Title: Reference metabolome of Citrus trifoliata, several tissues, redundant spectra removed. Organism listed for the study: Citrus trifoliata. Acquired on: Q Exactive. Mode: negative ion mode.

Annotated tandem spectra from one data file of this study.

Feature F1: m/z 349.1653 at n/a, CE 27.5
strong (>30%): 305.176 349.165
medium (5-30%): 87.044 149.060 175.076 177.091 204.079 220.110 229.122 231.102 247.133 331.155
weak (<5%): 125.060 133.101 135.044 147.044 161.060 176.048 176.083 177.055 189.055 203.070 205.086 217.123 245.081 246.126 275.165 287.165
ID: Likely formula C19H26O6 ([M-H]-, ion C19H25O6-).
Peak assignments: 135.044 C8H7O2- | 161.060 C10H9O2- | 177.055 C10H9O3- | 204.079 C12H12O3-• | 217.123 C14H17O2- | 220.110 C13H16O3-• | 231.102 C14H15O3- | 246.126 C15H18O3-• | 247.133 C15H19O3- | 275.165 C17H23O3- | 287.165 C18H23O3- | 305.176 C18H25O4- | 331.155 C19H23O5- | 349.165 C19H25O6- precursor

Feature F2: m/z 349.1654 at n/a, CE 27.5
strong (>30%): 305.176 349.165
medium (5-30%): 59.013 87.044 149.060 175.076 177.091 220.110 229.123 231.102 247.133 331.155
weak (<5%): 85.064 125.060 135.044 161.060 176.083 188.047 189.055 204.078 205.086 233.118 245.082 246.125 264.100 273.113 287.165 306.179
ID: Likely formula C19H26O6 ([M-H]-, ion C19H25O6-).
Peak assignments: 220.110 C13H16O3-• | 229.123 C15H17O2- | 231.102 C14H15O3- | 233.118 C14H17O3- | 245.082 C14H13O4- | 247.133 C15H19O3- | 273.113 C16H17O4- | 287.165 C18H23O3- | 305.176 C18H25O4- | 331.155 C19H23O5- | 349.165 C19H25O6- precursor

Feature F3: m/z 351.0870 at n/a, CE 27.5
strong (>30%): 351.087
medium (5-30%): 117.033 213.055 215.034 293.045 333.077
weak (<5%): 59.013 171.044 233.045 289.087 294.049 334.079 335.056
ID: Likely formula C20H16O6 ([M-H]-, ion C20H15O6-).
Peak assignments: 215.034 C12H7O4- | 233.045 C12H9O5- | 289.087 C19H13O3- | 293.045 C17H9O5- | 333.077 C20H13O5- | 335.056 C19H11O6- | 351.087 C20H15O6- precursor
